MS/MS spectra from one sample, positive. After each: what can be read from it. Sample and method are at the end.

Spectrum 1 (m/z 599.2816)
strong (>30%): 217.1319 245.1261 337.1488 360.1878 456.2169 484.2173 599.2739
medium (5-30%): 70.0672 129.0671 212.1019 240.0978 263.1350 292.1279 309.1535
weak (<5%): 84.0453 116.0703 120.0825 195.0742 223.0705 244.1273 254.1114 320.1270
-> Likely formula C29H38N6O8 ([M+H]+, ion C29H39N6O8+). Retention 11.8 min.
Peak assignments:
484.2173 C24H30N5O6+
360.1878 C14H26N5O6+
337.1488 C10H21N6O7+
263.1350 C9H19N4O5+
245.1261 C9H17N4O4+
240.0978 C10H14N3O4+
129.0671 C5H9N2O2+
116.0703 C5H10NO2+
84.0453 C4H6NO+
Possible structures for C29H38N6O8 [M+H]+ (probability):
NC(=O)CCC(NC(=O)C1CCC(=O)N1)C(=O)N1CCCC1C(=O)NC(Cc1ccccc1)C(=O)N1CCCC1C(=O)O (in silico), p=0.18
none of these, p=0.82

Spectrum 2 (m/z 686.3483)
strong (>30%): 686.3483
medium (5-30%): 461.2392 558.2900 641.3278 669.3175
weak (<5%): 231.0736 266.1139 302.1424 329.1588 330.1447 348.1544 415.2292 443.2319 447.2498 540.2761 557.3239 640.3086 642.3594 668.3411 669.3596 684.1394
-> Likely formula C31H49N7O9 ([M+Na]+, ion C31H49N7NaO9+). Retention 11.4 min.
Peak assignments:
686.3483 C31H49N7NaO9+ precursor
641.3278 C30H46N6NaO8+

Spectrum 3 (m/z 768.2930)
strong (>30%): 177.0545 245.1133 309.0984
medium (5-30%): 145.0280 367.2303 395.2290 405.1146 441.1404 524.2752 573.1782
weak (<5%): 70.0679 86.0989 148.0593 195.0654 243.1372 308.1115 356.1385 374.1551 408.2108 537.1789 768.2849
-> Ion formula C32H50NO20+; adduct and structure open. Class: Cinnamic acids and derivatives. Retention 11.6 min.
Peak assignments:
524.2752 C23H42NO12+
441.1404 C20H25O11+
405.1146 C27H17O4+
395.2290 C18H35O9+
309.0984 C15H17O7+
195.0654 C10H11O4+
177.0545 C10H9O3+
145.0280 C9H5O2+

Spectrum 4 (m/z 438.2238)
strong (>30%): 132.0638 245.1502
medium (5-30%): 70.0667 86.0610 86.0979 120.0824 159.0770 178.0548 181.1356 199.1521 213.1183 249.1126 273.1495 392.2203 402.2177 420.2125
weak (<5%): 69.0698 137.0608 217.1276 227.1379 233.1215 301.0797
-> Likely formula C21H31N3O7 ([M+H]+, ion C21H32N3O7+). Retention 11.5 min.
Peak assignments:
420.2125 C21H30N3O6+
392.2203 C20H30N3O5+
273.1495 C17H21O3+
249.1126 C14H17O4+
245.1502 C11H21N2O4+
159.0770 C6H11N2O3+
86.0610 C4H8NO+

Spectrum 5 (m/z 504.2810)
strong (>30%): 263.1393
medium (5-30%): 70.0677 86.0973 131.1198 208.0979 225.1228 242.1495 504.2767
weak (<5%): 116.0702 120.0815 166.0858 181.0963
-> Ion formula C25H38N5O6+; adduct and structure open. Retention 11.8 min.
Peak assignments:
263.1393 C14H19N2O3+
242.1495 C11H20N3O3+
208.0979 C11H14NO3+
86.0973 C5H12N+

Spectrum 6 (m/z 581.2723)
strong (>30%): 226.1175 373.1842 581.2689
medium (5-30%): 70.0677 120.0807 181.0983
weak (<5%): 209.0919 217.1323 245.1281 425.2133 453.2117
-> Likely formula C29H36N6O7 ([M+H]+, ion C29H37N6O7+). Retention 11.6 min.
Peak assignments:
581.2689 C29H37N6O7+ precursor
373.1842 C14H25N6O6+
245.1281 C14H17N2O2+
209.0919 C10H13N2O3+
181.0983 C9H13N2O2+
120.0807 C8H10N+

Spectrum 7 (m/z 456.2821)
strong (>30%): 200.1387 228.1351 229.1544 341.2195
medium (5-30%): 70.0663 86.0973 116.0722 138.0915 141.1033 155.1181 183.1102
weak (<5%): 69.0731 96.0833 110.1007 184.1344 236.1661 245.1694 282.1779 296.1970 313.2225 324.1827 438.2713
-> Likely formula C21H37N5O6 ([M+H]+, ion C21H38N5O6+). Retention 11.6 min.
Peak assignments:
341.2195 C16H29N4O4+
282.1779 C9H24N5O5+
229.1544 C11H21N2O3+
228.1351 C10H18N3O3+
200.1387 C9H18N3O2+
183.1102 C4H15N4O4+
155.1181 C8H15N2O+
141.1033 C7H13N2O+
138.0915 C8H12NO+
86.0973 C5H12N+
70.0663 C4H8N+

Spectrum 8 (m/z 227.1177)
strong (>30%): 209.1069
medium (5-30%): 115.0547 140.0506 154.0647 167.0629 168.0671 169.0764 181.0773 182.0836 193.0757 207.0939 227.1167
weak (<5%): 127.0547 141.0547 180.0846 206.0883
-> Ion formula C14H15N2O+; adduct and structure open. Retention 11.8 min.
Peak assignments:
227.1167 C14H15N2O+ precursor
209.1069 C14H13N2+
193.0757 C13H9N2+
181.0773 C12H9N2+
169.0764 C11H9N2+
154.0647 C11H8N+
140.0506 C10H6N+
127.0547 C10H7+
115.0547 C9H7+

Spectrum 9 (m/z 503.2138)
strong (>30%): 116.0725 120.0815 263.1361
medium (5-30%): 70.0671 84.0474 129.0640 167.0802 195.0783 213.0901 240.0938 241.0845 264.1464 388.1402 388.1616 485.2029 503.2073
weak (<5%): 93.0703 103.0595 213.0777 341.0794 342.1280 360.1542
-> Likely formula C24H30N4O8 ([M+H]+, ion C24H31N4O8+). Retention 11.7 min.
Peak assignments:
485.2029 C24H29N4O7+
388.1402 C20H22NO7+
264.1464 C11H22NO6+
263.1361 C9H19N4O5+
241.0845 C13H11N3O2+•
195.0783 C9H11N2O3+
120.0815 C8H10N+
93.0703 C7H9+
Possible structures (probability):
O=C(O)CCC(NC(=O)C1CCC(=O)N1)C(=O)NC(Cc1ccccc1)C(=O)N1CCCC1C(=O)O as [M+H]+ (in silico), p=0.14
NC(CCC(=O)O)C(=O)NC(CCC(=O)O)C(=O)NC(Cc1ccccc1)C(=O)N1CCCC1C(=O)O as [M+H-H2O]+ (in silico), p=0.04
none of these, p=0.82

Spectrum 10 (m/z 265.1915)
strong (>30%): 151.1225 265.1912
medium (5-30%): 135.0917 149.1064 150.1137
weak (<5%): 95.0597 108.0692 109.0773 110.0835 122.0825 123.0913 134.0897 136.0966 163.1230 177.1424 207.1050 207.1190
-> Ion formula C15H25N2O2+; adduct and structure open. Class: Carboxylic acids and derivatives. Retention 11.7 min.
Peak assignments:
265.1912 C15H25N2O2+ precursor
151.1225 C9H15N2+
135.0917 C8H11N2+
109.0773 C6H9N2+

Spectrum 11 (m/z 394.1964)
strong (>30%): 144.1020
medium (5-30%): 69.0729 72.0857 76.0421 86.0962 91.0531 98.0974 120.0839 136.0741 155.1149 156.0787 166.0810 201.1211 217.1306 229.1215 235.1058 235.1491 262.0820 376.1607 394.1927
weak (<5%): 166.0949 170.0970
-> Likely formula C19H27N3O6 ([M+H]+, ion C19H28N3O6+). Retention 11.6 min.
Peak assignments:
262.0820 C12H12N3O4+
235.1491 C18H19+
170.0970 C12H12N+
144.1020 C7H14NO2+
98.0974 C6H12N+
86.0962 C5H12N+

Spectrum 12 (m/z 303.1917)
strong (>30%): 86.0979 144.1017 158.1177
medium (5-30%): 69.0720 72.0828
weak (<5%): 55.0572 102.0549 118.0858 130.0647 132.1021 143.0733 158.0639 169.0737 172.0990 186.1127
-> Likely formula C14H26N2O5 ([M+H]+, ion C14H27N2O5+). Retention 11.8 min.
Peak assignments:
186.1127 C9H16NO3+
158.1177 C8H16NO2+
144.1017 C7H14NO2+
132.1021 C6H14NO2+
102.0549 C4H8NO2+

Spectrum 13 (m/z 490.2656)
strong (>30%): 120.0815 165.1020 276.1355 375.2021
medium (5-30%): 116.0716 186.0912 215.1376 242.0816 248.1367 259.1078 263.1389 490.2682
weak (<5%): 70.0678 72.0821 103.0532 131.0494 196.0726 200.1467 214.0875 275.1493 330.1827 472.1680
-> Likely formula C24H35N5O6 ([M+H]+, ion C24H36N5O6+). Retention 11.7 min.
Peak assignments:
490.2682 C24H36N5O6+ precursor
375.2021 C19H27N4O4+
330.1827 C18H24N3O3+
276.1355 C14H18N3O3+
263.1389 C14H19N2O3+
259.1078 C14H15N2O3+
248.1367 C8H18N5O4+
242.0816 C14H12NO3+
186.0912 C12H12NO+
165.1020 C9H13N2O+
120.0815 C8H10N+
116.0716 C5H10NO2+
Possible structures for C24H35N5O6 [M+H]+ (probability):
CC(C)C(NC(=O)C(CCC(N)=O)NC(=O)C(N)Cc1ccccc1)C(=O)N1CCCC1C(=O)O (in silico), p=0.17
none of these, p=0.83

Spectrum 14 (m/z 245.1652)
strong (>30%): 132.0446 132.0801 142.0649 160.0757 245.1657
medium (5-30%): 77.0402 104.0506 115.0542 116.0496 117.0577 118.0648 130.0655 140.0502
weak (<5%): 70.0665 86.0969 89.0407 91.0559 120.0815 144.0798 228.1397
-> Likely formula C15H20N2O ([M+H]+, ion C15H21N2O+). Retention 11.6 min.
Peak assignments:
245.1657 C15H21N2O+ precursor
160.0757 C10H10NO+
142.0649 C10H8N+
132.0801 C9H10N+
132.0446 C8H6NO+
130.0655 C9H8N+
118.0648 C8H8N+
117.0577 C8H7N+•
116.0496 C8H6N+
115.0542 C9H7+
104.0506 C7H6N+
Possible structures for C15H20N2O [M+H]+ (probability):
2'-(2-methylpropyl)spiro[1H-indole-3,3'-pyrrolidine]-2-one, CC(C)CC1NCCC12C(=O)Nc1ccccc12 (in silico), p=0.08
2'-tert-butylspiro[1H-indole-3,3'-pyrrolidine]-2-one, CC(C)(C)C1NCCC12C(=O)Nc1ccccc12, p=0.06
none of these, p=0.86

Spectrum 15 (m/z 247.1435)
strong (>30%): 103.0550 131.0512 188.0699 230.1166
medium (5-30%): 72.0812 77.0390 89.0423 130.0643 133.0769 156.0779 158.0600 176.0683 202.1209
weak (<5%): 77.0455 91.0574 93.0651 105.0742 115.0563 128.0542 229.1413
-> Ion formula C14H19N2O2+; adduct and structure open. Retention 11.7 min.
Peak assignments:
230.1166 C14H16NO2+
188.0699 C11H10NO2+
158.0600 C10H8NO+
133.0769 C8H9N2+
103.0550 C8H7+
77.0390 C6H5+
72.0812 C4H10N+

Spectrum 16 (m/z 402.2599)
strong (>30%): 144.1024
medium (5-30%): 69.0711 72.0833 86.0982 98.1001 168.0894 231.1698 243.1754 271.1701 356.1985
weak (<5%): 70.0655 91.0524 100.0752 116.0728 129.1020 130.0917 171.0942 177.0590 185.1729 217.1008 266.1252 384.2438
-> Likely formula C19H35N3O6 ([M+H]+, ion C19H36N3O6+). Retention 11.9 min.
Peak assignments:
271.1701 C18H23O2+
243.1754 C17H23O+
231.1698 C11H23N2O3+
217.1008 C17H13+
144.1024 C7H14NO2+
70.0655 C4H8N+
69.0711 C5H9+

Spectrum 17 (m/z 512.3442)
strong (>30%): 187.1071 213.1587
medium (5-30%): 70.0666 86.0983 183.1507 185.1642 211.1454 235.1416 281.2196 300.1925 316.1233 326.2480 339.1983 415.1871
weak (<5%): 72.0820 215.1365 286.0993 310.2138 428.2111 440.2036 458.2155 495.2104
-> Likely formula C25H45N5O6 ([M+H]+, ion C25H46N5O6+). Class: Polypeptides. Retention 11.7 min.
Peak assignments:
339.1983 C22H27O3+
326.2480 C22H32NO+
300.1925 C14H26N3O4+
281.2196 C11H29N4O4+
235.1416 C8H19N4O4+
211.1454 C11H19N2O2+
183.1507 C10H19N2O+
72.0820 C4H10N+

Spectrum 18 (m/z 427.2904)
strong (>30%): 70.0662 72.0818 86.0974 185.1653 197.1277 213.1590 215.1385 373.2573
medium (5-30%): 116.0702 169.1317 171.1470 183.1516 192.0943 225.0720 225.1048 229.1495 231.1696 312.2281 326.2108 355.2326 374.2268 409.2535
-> Likely formula C21H38N4O5 ([M+H]+, ion C21H39N4O5+). Retention 11.5 min.
Peak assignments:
355.2326 C17H31N4O4+
312.2281 C16H30N3O3+
231.1696 C11H23N2O3+
215.1385 C10H19N2O3+
213.1590 C11H21N2O2+
197.1277 C10H17N2O2+
192.0943 C15H12+•
185.1653 C10H21N2O+
116.0702 C5H10NO2+
86.0974 C5H12N+
72.0818 C4H10N+
70.0662 C4H8N+
Possible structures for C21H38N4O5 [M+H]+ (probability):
CC(C)CC(NC(=O)C(N)C(C)C)C(=O)NC(C(=O)N1CCCC1C(=O)O)C(C)C (in silico), p=0.09
CCC(C)C(NC(=O)C(N)C(C)C)C(=O)NC(C(=O)N1CCCC1C(=O)O)C(C)C (in silico), p=0.03
none of these, p=0.88

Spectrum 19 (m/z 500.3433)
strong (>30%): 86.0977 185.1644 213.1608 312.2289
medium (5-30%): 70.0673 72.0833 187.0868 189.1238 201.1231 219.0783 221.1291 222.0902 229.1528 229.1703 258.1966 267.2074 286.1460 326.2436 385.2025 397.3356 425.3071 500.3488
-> Likely formula C24H45N5O6 ([M+H]+, ion C24H46N5O6+). Retention 11.5 min.
Peak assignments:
500.3488 C24H46N5O6+ precursor
326.2436 C17H32N3O3+
312.2289 C16H30N3O3+
267.2074 C15H27N2O2+
258.1966 C16H24N3+
229.1703 C15H21N2+
221.1291 C12H17N2O2+
219.0783 C11H11N2O3+
213.1608 C11H21N2O2+
201.1231 C9H17N2O3+
189.1238 C8H17N2O3+
187.0868 C11H11N2O+
185.1644 C10H21N2O+
86.0977 C5H12N+
Possible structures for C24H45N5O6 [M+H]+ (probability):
CC(C)CC(N)C(=O)NC(C(=O)NC(C(=O)NC(CC(C)C)C(=O)NCC(=O)O)C(C)C)C(C)C (in silico), p=0.06
CCC(C)C(NC(=O)C(N)C(C)C)C(=O)NC(C(=O)NC(C(=O)NCC(=O)O)C(C)CC)C(C)C, p=0.04
none of these, p=0.90

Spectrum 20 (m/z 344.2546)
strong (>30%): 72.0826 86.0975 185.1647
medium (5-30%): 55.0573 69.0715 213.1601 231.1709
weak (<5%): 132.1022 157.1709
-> Ion formula C17H34N3O4+; adduct and structure open. Retention 11.5 min.
Peak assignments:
231.1709 C11H23N2O3+
213.1601 C11H21N2O2+
185.1647 C10H21N2O+
132.1022 C6H14NO2+
86.0975 C5H12N+

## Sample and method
Source given for the study: vinegar
Instrument: Agilent 5977B,  TripleTOF5600
Sample: material: commercial vinegar
Data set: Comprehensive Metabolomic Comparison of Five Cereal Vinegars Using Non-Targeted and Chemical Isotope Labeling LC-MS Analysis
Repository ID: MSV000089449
